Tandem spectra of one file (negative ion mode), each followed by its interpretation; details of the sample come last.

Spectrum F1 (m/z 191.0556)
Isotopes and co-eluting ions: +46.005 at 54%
57.033:14[C3H5O-] 59.013:100[C2H3O2-] 71.013:10[C3H3O2-] 72.992:6[C2HO3-] 73.028:4[C3H5O2-] 75.008:2 83.013:4[C4H3O2-] 85.028:15[C4H5O2-] 87.008:78[C3H3O3-] 99.008:5[C4H3O3-] 101.023:10 102.948:3 111.008:53 129.018:8 131.034:26[C5H7O4-] 147.029:7 149.045:15 191.055:10[precursor]
Annotation?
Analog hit: Ascorbic acid | O=C1OC(C(O)CO)C(O)=C1O | [M-H]- | delta +16.0313 | +CH4. That gives C7H12O6 ([M-H]-). Treat the relationship as a lead only. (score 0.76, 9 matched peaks). Elutes at 8.7 min. Energy setting: 30.

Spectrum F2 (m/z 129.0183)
57.033:28[C3H5O-] 67.018:31[C4H3O-] 83.032:14 85.028:100[C4H5O2-] 101.023:38[C4H5O3-] 123.861:8
Which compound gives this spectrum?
Composition C5H5O4-; not identified further. (p = 1.00). Elutes at 8.7 min. Energy setting: 30.

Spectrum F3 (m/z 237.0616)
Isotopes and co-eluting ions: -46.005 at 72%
87.008:100[C3H3O3-] 129.018:23[C5H5O4-] 237.061:5[precursor]
Best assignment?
Composition C8H13O8-; not identified further. (p = 1.00). Elutes at 8.7 min. Energy setting: 30.

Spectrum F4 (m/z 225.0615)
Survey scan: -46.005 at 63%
87.008:7[C3H3O3-] 109.029:4[C6H5O2-] 137.023:97 153.018:34[C7H5O4-] 161.045:16[C6H9O5-] 164.043:3 179.055:100[C6H11O6-] 181.014:30 225.060:11[precursor]
What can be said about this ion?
Composition C7H13O8-; not identified further. (p = 1.00). Elutes at 8.7 min. Energy setting: 30.

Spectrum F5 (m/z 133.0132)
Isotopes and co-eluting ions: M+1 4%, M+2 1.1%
71.013:51[C3H3O2-] 72.992:14[C2HO3-] 89.023:7[C3H5O3-] 115.003:100[C4H3O4-] 133.013:28[precursor]
Best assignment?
Composition C4H5O5-; not identified further. (p = 0.92). Elutes at 8.7 min. Energy setting: 30.

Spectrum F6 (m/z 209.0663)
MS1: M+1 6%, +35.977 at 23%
57.033:11[C3H5O-] 59.013:11[C2H3O2-] 71.013:6[C3H3O2-] 72.992:8[C2HO3-] 73.028:1 83.013:3[C4H3O2-] 84.020:2 85.028:47[C4H5O2-] 87.008:20[C3H3O3-] 89.023:3[C3H5O3-] 91.002:2 99.008:4[C4H3O3-] 101.023:2[C4H5O3-] 111.008:5[C5H3O3-] 129.018:35[C5H5O4-] 141.018:3[C6H5O4-] 150.031:11 159.029:9[C6H7O5-] 165.056:2 191.056:4 194.022:9 209.066:100[precursor]
Which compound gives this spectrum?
C7H13O7-; most likely C7H14O7 as [M-H]-. No structure assigned. (p = 0.98). Elutes at 8.7 min. Energy setting: 30.
Ranked candidates for C7H14O7 [M-H]-: 2,4,5,6-tetrahydroxy-3-methoxyhexanoic acid, COC(C(O)C(=O)O)C(O)C(O)CO (in silico) 12% | COC(CO)C(O)C(O)C(O)C(=O)O (in silico) 3% | not listed 85%

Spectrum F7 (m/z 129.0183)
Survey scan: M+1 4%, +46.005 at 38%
55.018:25[C3H3O-] 57.033:39[C3H5O-] 67.018:75[C4H3O-] 85.028:100[C4H5O2-]
What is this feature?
Composition C5H5O4-; not identified further. (p = 1.00). Elutes at 8.7 min. Energy setting: 30.

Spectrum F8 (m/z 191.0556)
57.033:19[C3H5O-] 59.013:100[C2H3O2-] 67.018:2 71.013:9[C3H3O2-] 72.992:7[C2HO3-] 73.028:4[C3H5O2-] 75.007:3 83.013:5[C4H3O2-] 85.028:19[C4H5O2-] 87.008:98[C3H3O3-] 89.023:4 99.008:5[C4H3O3-] 101.023:9[C4H5O3-] 102.948:4 111.008:63[C5H3O3-] 129.018:15[C5H5O4-] 131.034:11[C5H7O4-] 147.029:12[C5H7O5-] 149.045:5[C5H9O5-] 173.008:3 191.056:13[precursor]
What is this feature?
Composition C7H11O6-; not identified further. (p = 0.95). Elutes at 8.7 min. Energy setting: 30.

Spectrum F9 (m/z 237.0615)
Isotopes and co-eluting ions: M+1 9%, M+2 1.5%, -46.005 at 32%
57.033:2 61.987:7 87.008:100[C3H3O3-] 129.018:23[C5H5O4-] 237.062:5[precursor]
Which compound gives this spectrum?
Composition C8H13O8-; not identified further. (p = 1.00). Elutes at 8.7 min. Energy setting: 30.

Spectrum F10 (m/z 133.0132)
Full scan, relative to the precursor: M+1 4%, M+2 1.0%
71.013:46[C3H3O2-] 72.992:11[C2HO3-] 89.023:7[C3H5O3-] 115.003:100[C4H3O4-] 133.013:30[precursor]
What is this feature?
Composition C4H5O5-; not identified further. (p = 0.92). Elutes at 8.7 min. Energy setting: 30.

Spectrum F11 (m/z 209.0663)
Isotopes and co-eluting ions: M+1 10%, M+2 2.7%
57.033:11[C3H5O-] 59.013:10[C2H3O2-] 71.013:5[C3H3O2-] 72.992:12[C2HO3-] 73.028:2 83.013:2[C4H3O2-] 84.020:2 85.028:46[C4H5O2-] 87.008:19[C3H3O3-] 89.023:3[C3H5O3-] 91.002:2 97.028:2[C5H5O2-] 99.008:3[C4H3O3-] 101.023:2[C4H5O3-] 111.008:5[C5H3O3-] 129.018:36[C5H5O4-] 141.018:3[C6H5O4-] 150.031:3 159.029:10[C6H7O5-] 191.055:3[C7H11O6-] 194.021:4 209.066:100[precursor]
Identity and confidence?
C7H13O7-; most likely C7H14O7 as [M-H]-. No structure assigned. (p = 0.99). Elutes at 8.8 min. Energy setting: 30.
Ranked candidates for C7H14O7 [M-H]-: 2,4,5,6-tetrahydroxy-3-methoxyhexanoic acid, COC(C(O)C(=O)O)C(O)C(O)CO (in silico) 12% | COC(CO)C(O)C(O)C(O)C(=O)O (in silico) 3% | not listed 85%

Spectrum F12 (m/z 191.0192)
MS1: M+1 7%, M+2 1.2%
57.033:18[C3H5O-] 59.013:84[C2H3O2-] 71.013:11[C3H3O2-] 72.992:8[C2HO3-] 73.028:5[C3H5O2-] 75.007:5[C2H3O3-] 83.013:5[C4H3O2-] 85.028:26[C4H5O2-] 87.008:100[C3H3O3-] 89.023:2 99.008:6[C4H3O3-] 101.023:9[C4H5O3-] 102.948:11 111.008:81[C5H3O3-] 129.018:18[C5H5O4-] 131.034:11 146.939:2 147.029:15[C5H7O5-] 149.045:3 173.008:3 191.019:19[precursor]
Annotation?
C6H7O7-; most likely C6H8O7 as [M-H]-. No structure assigned. (p = 1.00). Elutes at 8.8 min. Energy setting: 30.
Ranked candidates for C6H8O7 [M-H]-: Citric acid, O=C(O)CC(O)(CC(=O)O)C(=O)O 44% | Isocitric acid, O=C(O)CC(C(=O)O)C(O)C(=O)O 8% | 2,3,4,5-tetrahydroxy-6-oxohex-2-enoic acid, O=CC(O)C(O)C(O)=C(O)C(=O)O 7% | not listed 41%

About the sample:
Species: Arabidopsis thaliana
MS platform: Thermo Q Exactive HF hybrid Orbitrap
Material: plant tissue
Method: HILIC amide, negative mode
Data set: Arabidopsis Nit1 knockout metabolomics
Repository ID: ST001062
